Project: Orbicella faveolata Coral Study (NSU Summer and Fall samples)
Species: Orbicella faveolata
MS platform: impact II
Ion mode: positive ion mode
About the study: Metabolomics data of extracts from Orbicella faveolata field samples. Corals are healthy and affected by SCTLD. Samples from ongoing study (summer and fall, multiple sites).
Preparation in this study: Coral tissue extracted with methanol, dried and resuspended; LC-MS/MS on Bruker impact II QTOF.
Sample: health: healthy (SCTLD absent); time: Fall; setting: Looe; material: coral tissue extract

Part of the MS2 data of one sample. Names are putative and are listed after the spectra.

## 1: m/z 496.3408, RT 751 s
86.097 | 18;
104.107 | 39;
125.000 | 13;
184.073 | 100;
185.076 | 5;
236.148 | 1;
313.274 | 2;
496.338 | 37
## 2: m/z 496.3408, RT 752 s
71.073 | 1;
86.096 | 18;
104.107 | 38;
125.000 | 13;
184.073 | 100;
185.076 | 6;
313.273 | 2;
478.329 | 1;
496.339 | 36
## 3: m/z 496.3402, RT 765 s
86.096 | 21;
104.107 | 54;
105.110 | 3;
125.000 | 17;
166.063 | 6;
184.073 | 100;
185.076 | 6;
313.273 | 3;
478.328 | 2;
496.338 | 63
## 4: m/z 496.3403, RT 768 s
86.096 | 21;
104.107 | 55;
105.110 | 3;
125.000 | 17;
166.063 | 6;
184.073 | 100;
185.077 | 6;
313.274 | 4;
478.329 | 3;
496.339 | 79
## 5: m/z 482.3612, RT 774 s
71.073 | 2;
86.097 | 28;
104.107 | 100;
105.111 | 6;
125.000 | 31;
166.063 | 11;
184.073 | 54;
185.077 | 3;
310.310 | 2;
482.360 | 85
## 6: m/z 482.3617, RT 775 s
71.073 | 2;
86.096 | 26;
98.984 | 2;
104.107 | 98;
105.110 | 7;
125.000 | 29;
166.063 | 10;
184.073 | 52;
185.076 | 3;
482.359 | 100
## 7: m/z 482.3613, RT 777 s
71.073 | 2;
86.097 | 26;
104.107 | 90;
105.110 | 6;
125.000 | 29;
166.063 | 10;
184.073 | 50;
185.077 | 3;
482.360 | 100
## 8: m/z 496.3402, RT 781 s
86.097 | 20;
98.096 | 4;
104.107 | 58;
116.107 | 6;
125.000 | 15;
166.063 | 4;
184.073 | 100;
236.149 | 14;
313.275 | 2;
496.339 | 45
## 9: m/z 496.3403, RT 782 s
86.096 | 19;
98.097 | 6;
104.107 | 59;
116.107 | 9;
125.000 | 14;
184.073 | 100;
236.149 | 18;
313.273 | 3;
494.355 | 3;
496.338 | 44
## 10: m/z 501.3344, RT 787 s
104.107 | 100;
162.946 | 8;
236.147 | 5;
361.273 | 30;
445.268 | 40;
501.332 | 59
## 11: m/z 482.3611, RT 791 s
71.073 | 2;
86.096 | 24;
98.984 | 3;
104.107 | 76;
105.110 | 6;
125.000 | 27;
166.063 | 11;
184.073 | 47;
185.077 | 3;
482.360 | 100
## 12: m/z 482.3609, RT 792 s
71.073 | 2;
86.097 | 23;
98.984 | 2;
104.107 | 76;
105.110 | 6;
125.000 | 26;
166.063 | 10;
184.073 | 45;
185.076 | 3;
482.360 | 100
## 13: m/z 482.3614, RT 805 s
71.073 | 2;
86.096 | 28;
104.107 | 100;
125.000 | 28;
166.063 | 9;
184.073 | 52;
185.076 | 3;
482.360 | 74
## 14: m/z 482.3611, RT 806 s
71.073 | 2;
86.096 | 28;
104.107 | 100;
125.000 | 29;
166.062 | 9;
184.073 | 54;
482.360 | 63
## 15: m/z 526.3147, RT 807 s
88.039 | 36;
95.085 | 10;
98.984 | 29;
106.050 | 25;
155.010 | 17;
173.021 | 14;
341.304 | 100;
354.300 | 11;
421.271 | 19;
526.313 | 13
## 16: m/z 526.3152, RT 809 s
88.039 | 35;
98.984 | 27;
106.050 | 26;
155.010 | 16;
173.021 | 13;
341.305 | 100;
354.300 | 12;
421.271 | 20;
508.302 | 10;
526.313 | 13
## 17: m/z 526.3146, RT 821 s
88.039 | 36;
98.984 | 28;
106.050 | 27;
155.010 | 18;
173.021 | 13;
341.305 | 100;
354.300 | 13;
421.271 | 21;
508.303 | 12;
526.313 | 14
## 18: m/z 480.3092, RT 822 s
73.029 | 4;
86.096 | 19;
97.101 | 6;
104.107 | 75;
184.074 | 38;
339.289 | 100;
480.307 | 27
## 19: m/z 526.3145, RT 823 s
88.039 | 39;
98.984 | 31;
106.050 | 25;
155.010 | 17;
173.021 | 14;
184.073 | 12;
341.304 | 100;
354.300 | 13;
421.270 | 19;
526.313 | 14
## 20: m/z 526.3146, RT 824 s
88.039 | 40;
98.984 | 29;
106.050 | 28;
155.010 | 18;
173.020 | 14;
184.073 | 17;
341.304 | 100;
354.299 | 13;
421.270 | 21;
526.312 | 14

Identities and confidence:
1 (496.3408): [M+H]+ of LPC 16:0, C24H50NO7P (rule-based lipid annotation).
Peaks: m/z 496.338 C24H51NO7P+ (precursor); m/z 125.000 C2H6O4P+; m/z 104.107 C5H14NO+; m/z 86.097 C5H12N+
2 (496.3408): Level 3: LPC 16:0 | C24H50NO7P | [M+H]+.
Peaks: m/z 496.339 C24H51NO7P+ (precursor); m/z 125.000 C2H6O4P+; m/z 104.107 C5H14NO+; m/z 86.096 C5H12N+
3 (496.3402): Level 3: LPC 16:0 | C24H50NO7P | [M+H]+.
Peaks: m/z 496.338 C24H51NO7P+ (precursor); m/z 166.063 C5H13NO3P+; m/z 125.000 C2H6O4P+; m/z 104.107 C5H14NO+; m/z 86.096 C5H12N+
4 (496.3403): LPC 16:0, C24H50NO7P, [M+H]+; lysophosphatidylcholine by its class-specific fragments.
Peaks: m/z 496.339 C24H51NO7P+ (precursor); m/z 166.063 C5H13NO3P+; m/z 125.000 C2H6O4P+; m/z 104.107 C5H14NO+; m/z 86.096 C5H12N+
5 (482.3612): Lipid LPC O-16:0 (C24H52NO6P, [M+H]+), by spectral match.
Peaks: m/z 482.360 C24H53NO6P+ (precursor); m/z 166.063 C5H13NO3P+; m/z 125.000 C2H6O4P+; m/z 104.107 C5H14NO+; m/z 86.097 C5H12N+
6 (482.3617): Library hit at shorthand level: LPC O-16:0 | C24H52NO6P | [M+H]+. Branching and the place of the chain on the backbone are not determined.
Peaks: m/z 482.359 C24H53NO6P+ (precursor); m/z 166.063 C5H13NO3P+; m/z 125.000 C2H6O4P+; m/z 104.107 C5H14NO+; m/z 98.984 H4O4P+; m/z 86.096 C5H12N+
7 (482.3613): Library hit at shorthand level: LPC O-16:0 | C24H52NO6P | [M+H]+. The spectrum gives chain length, not branching or attachment site.
Peaks: m/z 482.360 C24H53NO6P+ (precursor); m/z 166.063 C5H13NO3P+; m/z 125.000 C2H6O4P+; m/z 104.107 C5H14NO+; m/z 86.097 C5H12N+
8 (496.3402): [M+H]+ of LPC 16:0, C24H50NO7P (rule-based lipid annotation). The spectrum gives chain length, not branching or attachment site.
Peaks: m/z 496.339 C24H51NO7P+ (precursor); m/z 166.063 C5H13NO3P+; m/z 125.000 C2H6O4P+; m/z 116.107 C6H14NO+; m/z 104.107 C5H14NO+; m/z 98.096 C6H12N+; m/z 86.097 C5H12N+
9 (496.3403): LPC 16:0, C24H50NO7P, [M+H]+; lysophosphatidylcholine by its class-specific fragments. The spectrum gives chain length, not branching or attachment site.
Peaks: m/z 496.338 C24H51NO7P+ (precursor); m/z 125.000 C2H6O4P+; m/z 116.107 C6H14NO+; m/z 104.107 C5H14NO+; m/z 98.097 C6H12N+; m/z 86.096 C5H12N+
10 (501.3344): Unassigned.
11 (482.3611): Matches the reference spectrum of LPC O-16:0: C24H52NO6P, ion [M+H]+. The spectrum gives chain length, not branching or attachment site.
Peaks: m/z 482.360 C24H53NO6P+ (precursor); m/z 166.063 C5H13NO3P+; m/z 125.000 C2H6O4P+; m/z 104.107 C5H14NO+; m/z 98.984 H4O4P+; m/z 86.096 C5H12N+
12 (482.3609): Lipid LPC O-16:0 (C24H52NO6P, [M+H]+), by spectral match. The spectrum gives chain length, not branching or attachment site.
Peaks: m/z 482.360 C24H53NO6P+ (precursor); m/z 166.063 C5H13NO3P+; m/z 125.000 C2H6O4P+; m/z 104.107 C5H14NO+; m/z 98.984 H4O4P+; m/z 86.097 C5H12N+
13 (482.3614): [M+H]+ of LPC O-16:0, C24H52NO6P; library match, given at the level the spectrum supports.
Peaks: m/z 482.360 C24H53NO6P+ (precursor); m/z 166.063 C5H13NO3P+; m/z 125.000 C2H6O4P+; m/z 104.107 C5H14NO+; m/z 86.096 C5H12N+
14 (482.3611): C24H52NO6P, seen as [M+H]+: LPC O-16:0. The spectrum gives chain length, not branching or attachment site.
Peaks: m/z 482.360 C24H53NO6P+ (precursor); m/z 166.062 C5H13NO3P+; m/z 125.000 C2H6O4P+; m/z 104.107 C5H14NO+; m/z 86.096 C5H12N+
15 (526.3147): Level 3: C24H48NO9P | [M+H]+ | LPS 18:0 or isomer.
Peaks: m/z 526.313 C24H49NO9P+ (precursor); m/z 421.271 C21H42O6P+; m/z 354.300 C21H40NO3+; m/z 341.304 C21H41O3+; m/z 173.021 C3H10O6P+; m/z 155.010 C3H8O5P+; m/z 106.050 C3H8NO3+; m/z 98.984 H4O4P+; m/z 95.085 C7H11+
16 (526.3152): [M+H]+ of C24H48NO9P. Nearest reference: LPS 18:0; the fit is partial.
Peaks: m/z 526.313 C24H49NO9P+ (precursor); m/z 421.271 C21H42O6P+; m/z 354.300 C21H40NO3+; m/z 341.305 C21H41O3+; m/z 173.021 C3H10O6P+; m/z 155.010 C3H8O5P+; m/z 106.050 C3H8NO3+; m/z 98.984 H4O4P+
17 (526.3146): C24H48NO9P, [M+H]+: LPS 18:0 or an isomer (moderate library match).
Peaks: m/z 526.313 C24H49NO9P+ (precursor); m/z 421.271 C21H42O6P+; m/z 354.300 C21H40NO3+; m/z 341.305 C21H41O3+; m/z 173.021 C3H10O6P+; m/z 155.010 C3H8O5P+; m/z 106.050 C3H8NO3+; m/z 98.984 H4O4P+
18 (480.3092): Composition C23H47NO7P+; not identified further. Likely class: Glycerophospholipids.
Peaks: m/z 480.307 C23H47NO7P+ (precursor); m/z 339.289 C21H39O3+; m/z 104.107 C5H14NO+; m/z 97.101 C7H13+; m/z 86.096 C5H12N+
19 (526.3145): Tentative: LPS 18:0 (C24H48NO9P, [M+H]+).
Peaks: m/z 526.313 C24H49NO9P+ (precursor); m/z 421.270 C21H42O6P+; m/z 354.300 C21H40NO3+; m/z 341.304 C21H41O3+; m/z 173.021 C3H10O6P+; m/z 155.010 C3H8O5P+; m/z 106.050 C3H8NO3+; m/z 98.984 H4O4P+
20 (526.3146): Level 3: C24H48NO9P | [M+H]+ | LPS 18:0 or isomer.
Peaks: m/z 526.312 C24H49NO9P+ (precursor); m/z 421.270 C21H42O6P+; m/z 354.299 C21H40NO3+; m/z 341.304 C21H41O3+; m/z 173.020 C3H10O6P+; m/z 155.010 C3H8O5P+; m/z 106.050 C3H8NO3+; m/z 98.984 H4O4P+
